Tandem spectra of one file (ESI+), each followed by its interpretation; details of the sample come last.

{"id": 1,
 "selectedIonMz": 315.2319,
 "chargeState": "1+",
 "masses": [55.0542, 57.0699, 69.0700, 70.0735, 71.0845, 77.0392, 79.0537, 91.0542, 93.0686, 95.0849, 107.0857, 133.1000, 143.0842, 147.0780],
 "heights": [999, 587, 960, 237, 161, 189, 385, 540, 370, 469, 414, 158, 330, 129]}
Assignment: Ion formula C21H31O2+; adduct and structure open. Confidence 1.00. tR 383 s.
Peak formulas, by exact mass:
55.0542 C4H7+
57.0699 C4H9+
69.0700 C5H9+
71.0845 C5H11+
79.0537 C6H7+
91.0542 C7H7+
93.0686 C7H9+
95.0849 C7H11+
107.0857 C8H11+
133.1000 C10H13+ (C11H18O2 lost)
143.0842 C11H11+ (C10H20O2 lost)

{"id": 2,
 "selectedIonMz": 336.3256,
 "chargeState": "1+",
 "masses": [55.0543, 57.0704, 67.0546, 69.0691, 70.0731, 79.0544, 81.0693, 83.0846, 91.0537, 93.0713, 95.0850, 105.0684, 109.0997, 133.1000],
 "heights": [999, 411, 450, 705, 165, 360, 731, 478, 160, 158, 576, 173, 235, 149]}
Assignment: Ion formula C22H42NO+; adduct and structure open. Confidence 0.99. tR 316 s.
Peak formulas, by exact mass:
55.0543 C4H7+
57.0704 C4H9+
67.0546 C5H7+
69.0691 C5H9+
79.0544 C6H7+
81.0693 C6H9+
83.0846 C6H11+
91.0537 C7H7+
95.0850 C7H11+
105.0684 C8H9+
109.0997 C8H13+
133.1000 C10H13+

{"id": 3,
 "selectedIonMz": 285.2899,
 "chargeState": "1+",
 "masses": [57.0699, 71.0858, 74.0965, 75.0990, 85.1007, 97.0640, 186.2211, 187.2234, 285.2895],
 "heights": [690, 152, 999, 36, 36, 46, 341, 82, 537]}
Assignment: Likely formula C17H36N2O ([M+H]+, ion C17H37N2O+). Class: Organic carbonic acids and derivatives. Confidence 0.99. tR 330 s.
Peak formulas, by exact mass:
57.0699 C4H9+
71.0858 C5H11+
74.0965 C4H12N+
97.0640 C6H9O+ (C11H28N2 lost)
186.2211 C12H28N+ (C5H9NO lost)
285.2895 C17H37N2O+ (precursor)
Structure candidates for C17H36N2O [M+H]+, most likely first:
1-butyl-3-dodecylurea, CCCCCCCCCCCCNC(=O)NCCCC (0.19)
other (0.81)

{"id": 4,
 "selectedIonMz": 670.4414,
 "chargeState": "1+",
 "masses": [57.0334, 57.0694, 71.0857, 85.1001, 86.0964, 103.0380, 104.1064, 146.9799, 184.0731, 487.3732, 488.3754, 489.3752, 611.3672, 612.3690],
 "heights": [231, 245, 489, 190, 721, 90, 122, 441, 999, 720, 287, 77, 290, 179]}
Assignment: Ion formula C34H66NNaO8P+; adduct and structure open. Confidence 0.96. tR 320 s.
Peak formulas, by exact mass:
57.0334 C3H5O+
57.0694 C4H9+
71.0857 C5H11+
85.1001 C6H13+
86.0964 C5H12N+
103.0380 C4H7O3+
104.1064 C5H14NO+
611.3672 C31H57NaO8P+ (C3H9N lost)

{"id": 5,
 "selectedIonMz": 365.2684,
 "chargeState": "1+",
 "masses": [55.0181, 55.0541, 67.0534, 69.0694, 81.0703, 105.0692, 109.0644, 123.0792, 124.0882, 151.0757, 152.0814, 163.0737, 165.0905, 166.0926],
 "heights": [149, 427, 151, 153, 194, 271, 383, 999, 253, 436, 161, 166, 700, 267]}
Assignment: Likely formula C22H36O4 ([M+H]+, ion C22H37O4+). Confidence 0.92. tR 358 s.
Peak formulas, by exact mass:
55.0181 C3H3O+
55.0541 C4H7+
67.0534 C5H7+
69.0694 C5H9+
81.0703 C6H9+
105.0692 C8H9+
109.0644 C7H9O+
123.0792 C8H11O+
163.0737 C10H11O2+
165.0905 C10H13O2+

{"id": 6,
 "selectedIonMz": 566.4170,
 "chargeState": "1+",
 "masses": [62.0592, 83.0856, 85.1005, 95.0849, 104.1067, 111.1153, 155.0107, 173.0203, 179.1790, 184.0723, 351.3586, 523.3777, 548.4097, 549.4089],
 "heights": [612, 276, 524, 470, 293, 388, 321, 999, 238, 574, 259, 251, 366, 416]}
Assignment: Tentative composition C29H61NO7P+. Class: Glycerophospholipids. Confidence 0.73. tR 309 s.
Peak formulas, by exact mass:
62.0592 C2H8NO+
83.0856 C6H11+
85.1005 C6H13+
95.0849 C7H11+
104.1067 C5H14NO+
111.1153 C8H15+
173.0203 C3H10O6P+
179.1790 C13H23+
184.0723 C5H15NO4P+
351.3586 C24H47O+

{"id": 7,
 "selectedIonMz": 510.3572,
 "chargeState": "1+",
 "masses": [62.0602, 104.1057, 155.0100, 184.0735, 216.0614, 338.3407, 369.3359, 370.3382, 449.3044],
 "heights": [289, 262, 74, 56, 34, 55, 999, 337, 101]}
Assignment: Ion formula C25H53NO7P+; adduct and structure open. Class: Glycerophospholipids. Confidence 1.00. tR 320 s.
Peak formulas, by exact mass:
62.0602 C2H8NO+
104.1057 C5H14NO+
155.0100 C3H8O5P+
338.3407 C22H44NO+ (C3H9O6P lost)
369.3359 C23H45O3+ (C2H8NO4P lost)

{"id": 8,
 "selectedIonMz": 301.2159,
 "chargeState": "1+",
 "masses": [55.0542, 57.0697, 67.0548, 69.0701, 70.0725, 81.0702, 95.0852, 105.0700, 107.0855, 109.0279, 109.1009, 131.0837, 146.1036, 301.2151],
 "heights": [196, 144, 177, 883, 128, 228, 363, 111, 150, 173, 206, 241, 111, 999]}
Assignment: Ion formula C20H29O2+; adduct and structure open. Confidence 0.97. tR 388 s.
Peak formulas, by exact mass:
55.0542 C4H7+
57.0697 C4H9+
67.0548 C5H7+
69.0701 C5H9+
81.0702 C6H9+
95.0852 C7H11+
105.0700 C8H9+ (C12H20O2 lost)
107.0855 C8H11+ (C12H18O2 lost)
109.0279 C6H5O2+ (C14H24 lost)
109.1009 C8H13+ (C12H16O2 lost)
301.2151 C20H29O2+ (precursor)
Structure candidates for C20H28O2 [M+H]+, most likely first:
CC1(C)CCCC2(C)C1CCC13CC4OC=CC41C(=O)CC23 (0.06)
C=C1CCC2C(C)(C)CCCC2(C)C1Cc1occc1C=O (0.06)
CC1(C)CCCC2(C)C3CC(=O)C4=CCOC=C4C3CCC12 (0.05)
Marginatone, CC1(C)CCCC2(C)C1CCC1(C)c3occc3C(=O)CC12 (0.05)
CC1(C)CCCC2(C)C1CCC13CC4(C=COC41)C(=O)CC23 (0.04)
other (0.74)

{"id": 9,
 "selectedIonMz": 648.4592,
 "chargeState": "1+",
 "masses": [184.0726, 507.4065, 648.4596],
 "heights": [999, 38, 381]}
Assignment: PC 26:1, C34H66NO8P, [M+H]+; phosphatidylcholine by its class-specific fragments. Only the total of carbons and double bonds is known. tR 321 s.
Peak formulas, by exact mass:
184.0726 C5H15NO4P+
648.4596 C34H67NO8P+ (precursor)

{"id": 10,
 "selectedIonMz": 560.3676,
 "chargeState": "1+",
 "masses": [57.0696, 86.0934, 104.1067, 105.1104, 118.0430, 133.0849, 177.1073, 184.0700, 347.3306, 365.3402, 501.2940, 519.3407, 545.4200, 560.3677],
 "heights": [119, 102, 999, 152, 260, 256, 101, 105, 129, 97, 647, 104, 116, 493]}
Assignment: Ion formula C27H56NNaO7P+; adduct and structure open. Class: Glycerophospholipids. Confidence 0.95. tR 288 s.
Peak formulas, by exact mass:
57.0696 C4H9+
104.1067 C5H14NO+
347.3306 C24H43O+
365.3402 C24H45O2+ (C3H11NNaO5P lost)
501.2940 C24H47NaO7P+ (C3H9N lost)
560.3677 C27H56NNaO7P+ (precursor)

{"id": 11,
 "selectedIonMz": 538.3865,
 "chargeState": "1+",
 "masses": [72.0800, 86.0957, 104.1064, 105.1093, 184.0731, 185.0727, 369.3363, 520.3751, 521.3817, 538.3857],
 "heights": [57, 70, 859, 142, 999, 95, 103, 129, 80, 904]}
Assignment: lysophosphatidylcholine; LPC 19:0; C27H56NO7P; [M+H]+. tR 294 s.
Peak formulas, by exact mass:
72.0800 C4H10N+
86.0957 C5H12N+
104.1064 C5H14NO+
184.0731 C5H15NO4P+
369.3363 C23H45O3+ (C4H12NO4P lost)
520.3751 C27H55NO6P+ (H2O lost)
538.3857 C27H57NO7P+ (precursor)

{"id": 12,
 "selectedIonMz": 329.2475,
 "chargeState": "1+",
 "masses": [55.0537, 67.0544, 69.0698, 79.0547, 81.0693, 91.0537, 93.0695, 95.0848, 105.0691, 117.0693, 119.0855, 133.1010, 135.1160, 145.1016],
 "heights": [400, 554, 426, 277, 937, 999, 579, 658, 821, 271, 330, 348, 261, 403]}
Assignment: Ion formula C22H33O2+; adduct and structure open. Class: Fatty Acyls. Confidence 1.00. tR 392 s.
Peak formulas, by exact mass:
55.0537 C4H7+
67.0544 C5H7+
69.0698 C5H9+
79.0547 C6H7+
81.0693 C6H9+
91.0537 C7H7+
93.0695 C7H9+
95.0848 C7H11+
105.0691 C8H9+
117.0693 C9H9+
119.0855 C9H11+
133.1010 C10H13+ (C12H20O2 lost)
135.1160 C10H15+ (C12H18O2 lost)

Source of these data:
Organism or sample type: Tunicata
Instrument: 6545 Q-TOF LC/MS
Preparation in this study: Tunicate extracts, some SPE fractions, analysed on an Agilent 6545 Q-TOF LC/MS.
Sample metadata: material: tunicate; method: Agilent 6545 Q-TOF LC/MS
Study: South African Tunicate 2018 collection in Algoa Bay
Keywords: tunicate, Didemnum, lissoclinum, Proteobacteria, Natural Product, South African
